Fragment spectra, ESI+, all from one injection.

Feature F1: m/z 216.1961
Strong, >20%: 216.196 [C12H26NO2+ precursor], 116.107 [C6H14NO+ loss of C6H12O], 76.076 [C3H10NO+ loss of C9H16O], 80.948 | Weak, <20%: 70.065 [C4H8N+ loss of C8H18O2], 84.960, 193.038, 189.007, 210.952, 175.028, 90.977, 198.043, 123.117 [C9H15+ loss of C3H11NO2], 113.058
Best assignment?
Likely formula C12H25NO2 ([M+H]+, ion C12H26NO2+). RT = 0.4 min.
Candidates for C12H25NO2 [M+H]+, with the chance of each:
1-(2-hydroxypropyl)-2,2,6,6-tetramethylpiperidin-4-ol, CC(O)CN1C(C)(C)CC(O)CC1(C)C (0.17)
1-(3-hydroxypropyl)-2,2,6,6-tetramethylpiperidin-4-ol, CC1(C)CC(O)CC(C)(C)N1CCCO (in silico) (0.09)
1-(2-methoxyethyl)-2,2,6,6-tetramethylpiperidin-4-ol, COCCN1C(C)(C)CC(O)CC1(C)C (0.05)
none of these (0.69)

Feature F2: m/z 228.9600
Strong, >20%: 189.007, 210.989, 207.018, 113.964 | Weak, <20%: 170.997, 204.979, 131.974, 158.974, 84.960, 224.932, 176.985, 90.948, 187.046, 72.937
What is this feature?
No confident match or formula. RT = 0.5 min

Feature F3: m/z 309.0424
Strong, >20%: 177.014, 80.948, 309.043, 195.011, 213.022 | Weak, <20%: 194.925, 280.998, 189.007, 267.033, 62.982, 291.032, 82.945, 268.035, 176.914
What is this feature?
No confident match or formula. RT = 0.5 min

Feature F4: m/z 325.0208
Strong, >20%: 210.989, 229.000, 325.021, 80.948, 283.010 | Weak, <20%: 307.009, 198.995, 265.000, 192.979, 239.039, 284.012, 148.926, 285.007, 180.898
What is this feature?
No annotation. RT = 0.5 min

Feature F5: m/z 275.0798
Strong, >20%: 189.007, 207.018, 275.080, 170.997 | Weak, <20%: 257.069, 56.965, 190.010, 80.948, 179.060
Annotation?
Unknown. RT = 0.5 min

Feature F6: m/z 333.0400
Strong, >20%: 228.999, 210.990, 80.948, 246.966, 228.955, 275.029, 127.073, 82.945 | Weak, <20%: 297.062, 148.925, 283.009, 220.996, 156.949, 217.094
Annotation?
No confident match or formula. RT = 0.5 min

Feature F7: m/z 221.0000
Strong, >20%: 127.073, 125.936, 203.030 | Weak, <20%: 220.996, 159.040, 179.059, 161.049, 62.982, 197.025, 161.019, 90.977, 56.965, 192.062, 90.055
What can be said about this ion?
No annotation. RT = 0.5 min

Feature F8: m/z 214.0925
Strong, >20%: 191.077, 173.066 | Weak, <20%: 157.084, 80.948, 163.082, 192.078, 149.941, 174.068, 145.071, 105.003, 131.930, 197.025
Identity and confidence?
No confident match or formula. RT = 0.6 min

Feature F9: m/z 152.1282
Strong, >20%: 59.050 [C3H7O+ loss of C3H11NO2] | Weak, <20%: 130.017, 129.020, 128.019, 102.022, 100.024, 117.091 [C6H13O2+ loss of H2O + NH3], 101.025, 105.003, 106.004, 107.001, 60.053, 148.027, 147.031
Annotation?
Likely formula C6H14O3 ([M+NH4]+, ion C6H18NO3+). Likely class: Organooxygen compounds. RT = 0.6 min.
Candidates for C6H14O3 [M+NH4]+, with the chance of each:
poly(propylene glycol) macromolecule, CC(O)COC(C)CO (0.11)
1,1'-oxydi-2-propanol, CC(O)COCC(C)O (0.07)
none of these (0.82)

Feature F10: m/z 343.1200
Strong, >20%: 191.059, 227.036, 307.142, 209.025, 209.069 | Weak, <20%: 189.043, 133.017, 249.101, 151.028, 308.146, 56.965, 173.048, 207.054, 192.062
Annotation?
No confident match or formula. RT = 0.6 min

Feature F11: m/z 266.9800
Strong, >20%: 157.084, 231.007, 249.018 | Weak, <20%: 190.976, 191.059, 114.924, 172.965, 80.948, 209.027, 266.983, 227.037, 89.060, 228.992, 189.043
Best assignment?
Unknown. RT = 0.6 min

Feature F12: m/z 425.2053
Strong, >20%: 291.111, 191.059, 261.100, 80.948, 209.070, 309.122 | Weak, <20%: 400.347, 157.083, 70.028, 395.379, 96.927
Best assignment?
Unknown. RT = 0.6 min

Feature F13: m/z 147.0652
Strong, >20%: 101.060 [C5H9O2+ loss of CH2O2], 55.055 [C4H7+ loss of C2H4O4], 111.044 [C6H7O2+ loss of 2 H2O], 83.049 [C5H7O+ loss of CH2O2 + H2O], 129.055 [C6H9O3+ loss of H2O] | Weak, <20%: 147.065 [C6H11O4+ precursor], 59.050 [C3H7O+ loss of C3H4O3], 124.015, 100.024, 123.965, 128.019, 69.034, 88.953, 105.038
Which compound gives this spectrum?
adipic acid, C6H10O4, [M+H]+, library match (level 2). SMILES O=C(O)CCCCC(=O)O Stereochemistry is not determined. RT = 0.7 min

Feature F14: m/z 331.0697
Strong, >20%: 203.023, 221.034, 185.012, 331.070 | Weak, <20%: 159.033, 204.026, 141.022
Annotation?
Unassigned. RT = 0.7 min

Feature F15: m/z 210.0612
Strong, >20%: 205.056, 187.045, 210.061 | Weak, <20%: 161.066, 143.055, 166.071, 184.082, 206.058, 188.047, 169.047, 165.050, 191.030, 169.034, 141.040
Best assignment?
Not annotated. RT = 0.7 min

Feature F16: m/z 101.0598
Strong, >20%: 55.055 [C4H7+ loss of CH2O2], 101.060 [C5H9O2+ precursor], 59.050 [C3H7O+ loss of C2H2O], 59.061 | Weak, <20%: 83.049 [C5H7O+ loss of H2O], 56.965, 79.018, 88.023, 56.058
What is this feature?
Composition C5H9O2+; not identified further. Likely class: Lactones. May be an in-source fragment. RT = 0.7 min

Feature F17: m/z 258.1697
Strong, >20%: 258.170 [C13H24NO4+ precursor], 58.066 [C3H8N+], 123.117 [C9H15+ loss of C4H9NO4] | Weak, <20%: 81.070 [C6H9+ loss of C7H15NO4], 217.987, 84.081 [C5H10N+ loss of C8H14O4], 140.143 [C9H18N+ loss of C4H6O4], 235.997, 203.023, 189.043, 171.982, 167.975
Which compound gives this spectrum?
Likely formula C13H23NO4 ([M+H]+, ion C13H24NO4+). RT = 0.8 min.
Candidates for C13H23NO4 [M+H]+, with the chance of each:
4-oxo-4-(2,2,6,6-tetramethylpiperidin-4-yl)oxybutanoic acid, CC1(C)CC(OC(=O)CCC(=O)O)CC(C)(C)N1 (0.39)
COC(=O)CC(=O)OC1CC(C)(C)NC(C)(C)C1 (0.07)
none of these (0.54)

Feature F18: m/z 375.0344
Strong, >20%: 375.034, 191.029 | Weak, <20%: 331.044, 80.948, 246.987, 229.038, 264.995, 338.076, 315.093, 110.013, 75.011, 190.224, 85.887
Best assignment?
No confident match or formula. RT = 0.8 min

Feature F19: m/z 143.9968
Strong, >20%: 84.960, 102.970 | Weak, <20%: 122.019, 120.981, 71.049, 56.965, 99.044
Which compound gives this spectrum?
No annotation. RT = 1.0 min

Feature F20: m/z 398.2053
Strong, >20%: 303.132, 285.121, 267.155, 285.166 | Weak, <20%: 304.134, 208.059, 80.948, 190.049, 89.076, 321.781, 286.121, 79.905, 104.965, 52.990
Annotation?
No annotation. RT = 1.0 min

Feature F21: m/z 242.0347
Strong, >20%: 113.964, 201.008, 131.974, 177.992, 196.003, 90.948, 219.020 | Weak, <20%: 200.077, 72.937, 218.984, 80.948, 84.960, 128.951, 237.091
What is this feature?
No confident match or formula. RT = 1.1 min

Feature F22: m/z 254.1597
Strong, >20%: 85.029 [C4H5O2+ loss of C6H19NO4], 145.050, 127.039 [C6H7O3+ loss of C4H17NO3], 80.948 | Weak, <20%: 97.028 [C5H5O2+ loss of C5H19NO4], 208.956, 163.061, 109.029 [C6H5O2+ loss of C4H19NO4], 84.960, 248.893, 91.039 [C3H7O3+ loss of C7H17NO3], 230.881, 69.034 [C4H5O+ loss of C6H19NO5], 61.029 [C2H5O2+ loss of C8H19NO4]
Identity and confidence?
Likely formula C10H20O6 ([M+NH4]+, ion C10H24NO6+). RT = 1.1 min.
Candidates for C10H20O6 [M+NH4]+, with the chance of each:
Butyl-a-glucopyranoside, CCCCOC1OC(CO)C(O)C(O)C1O (0.29)
2-butan-2-yloxy-6-(hydroxymethyl)oxane-3,4,5-triol, CCC(C)OC1OC(CO)C(O)C(O)C1O (0.09)
2-(hydroxymethyl)-6-(2-methylpropoxy)oxane-3,4,5-triol, CC(C)COC1OC(CO)C(O)C(O)C1O (0.07)
n-butyl-beta-d-fructopyranoside, CCCCOC1(CO)OCC(O)C(O)C1O (0.03)
none of these (0.52)

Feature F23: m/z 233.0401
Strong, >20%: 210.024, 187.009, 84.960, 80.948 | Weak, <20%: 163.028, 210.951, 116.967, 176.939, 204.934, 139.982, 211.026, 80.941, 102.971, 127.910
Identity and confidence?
Unassigned. RT = 1.2 min

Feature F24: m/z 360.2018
Strong, >20%: 102.091 [C5H12NO+], 360.202 [C17H30NO7+ precursor] | Weak, <20%: 123.117 [C9H15+], 62.061 [C2H8NO+], 81.070 [C6H9+], 80.948, 84.081, 128.107
Annotation?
Likely formula C17H29NO7 ([M+H]+, ion C17H30NO7+). RT = 1.2 min.
Candidates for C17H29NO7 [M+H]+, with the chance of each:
CC1(C)CC(OC(=O)CC(CC(=O)O)C(=O)O)CC(C)(C)N1CCO (in silico) (0.13)
none of these (0.87)

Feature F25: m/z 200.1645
Strong, >20%: 102.091, 128.951, 83.049 [C5H7O+ loss of C6H15NO], 146.961 | Weak, <20%: 80.948, 158.962, 135.946, 55.935, 74.097, 114.972, 153.956, 88.969, 84.081, 155.975
What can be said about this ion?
Composition C11H22NO2+; not identified further. RT = 1.3 min

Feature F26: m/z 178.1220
Strong, >20%: 178.123 [C11H16NO+ precursor], 119.049 [C8H7O+ loss of C3H9N], 133.068, 58.066 [C3H8N+ loss of C8H8O] | Weak, <20%: 73.029, 91.054 [C7H7+ loss of C4H9NO], 88.022, 160.076, 155.974, 128.951, 165.018, 146.962, 155.934, 59.050 [C3H7O+ loss of C8H9N]
Best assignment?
Composition C11H16NO+; not identified further. RT = 1.3 min.
Candidates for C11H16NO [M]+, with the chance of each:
trimethyl(phenacyl)azanium, C[N+](C)(C)CC(=O)c1ccccc1 (0.40)
(2-formylphenyl)methyl-trimethylazanium, C[N+](C)(C)Cc1ccccc1C=O (0.14)
(3-formylphenyl)methyl-trimethylazanium, C[N+](C)(C)Cc1cccc(C=O)c1 (0.10)
(4-formylphenyl)methyl-trimethylazanium, C[N+](C)(C)Cc1ccc(C=O)cc1 (0.03)
none of these (0.33)

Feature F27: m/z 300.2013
Strong, >20%: 89.060 [C4H9O2+], 133.086 [C6H13O3+ loss of C6H17NO4], 283.175 [C12H27O7+ loss of NH3] | Weak, <20%: 265.036, 259.025, 241.016, 177.112, 80.948, 259.050, 283.046, 84.960, 247.024, 128.941, 172.946
What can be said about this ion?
Composition C12H30NO7+; not identified further. This ion alone may not settle the call. RT = 1.4 min

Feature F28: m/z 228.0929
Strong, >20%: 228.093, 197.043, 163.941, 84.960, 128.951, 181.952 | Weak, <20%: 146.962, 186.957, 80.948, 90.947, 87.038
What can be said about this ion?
Unassigned. RT = 1.5 min

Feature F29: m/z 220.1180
Strong, >20%: 139.075 [C8H11O2+ loss of CH7NO3], 167.070 [C9H11O3+ loss of 2 H2O + NH3] | Weak, <20%: 90.977, 185.081 [C9H13O4+ loss of H2O + NH3], 111.080 [C7H11O+ loss of C2H7NO4], 93.070 [C7H9+ loss of C2H9NO5], 140.079, 171.126, 58.066, 84.960, 168.074, 121.065, 161.060
Which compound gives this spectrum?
Likely formula C9H14O5 ([M+NH4]+, ion C9H18NO5+). RT = 1.5 min.
Candidates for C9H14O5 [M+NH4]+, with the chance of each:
4-oxononanedioic acid, O=C(O)CCCCC(=O)CCC(=O)O (0.11)
5-oxononanedioic acid, O=C(O)CCCC(=O)CCCC(=O)O (0.05)
none of these (0.84)

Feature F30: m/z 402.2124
Strong, >20%: 202.107 [C9H16NO4+], 402.212 [C19H32NO8+ precursor], 123.117 [C9H15+] | Weak, <20%: 145.050 [C6H9O4+], 81.070 [C6H9+], 259.049, 84.081 [C5H10N+], 203.112, 162.076 [C6H12NO4+], 102.092 [C5H12NO+], 228.123, 205.045, 241.038, 58.066
Annotation?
Likely formula C19H31NO8 ([M+H]+, ion C19H32NO8+). RT = 1.6 min.
Candidates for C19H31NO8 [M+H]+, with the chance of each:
CC1(C)CC(OC(=O)CCC(=O)O)CC(C)(C)N1CCOC(=O)CCC(=O)O (in silico) (0.22)
none of these (0.78)

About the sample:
Source given for the study: environmental samples
MS platform: Q Exactive
Preparation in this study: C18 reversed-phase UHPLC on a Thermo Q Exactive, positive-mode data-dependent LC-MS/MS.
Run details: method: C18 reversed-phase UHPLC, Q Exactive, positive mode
Data set: EMP 500 Metabolomics
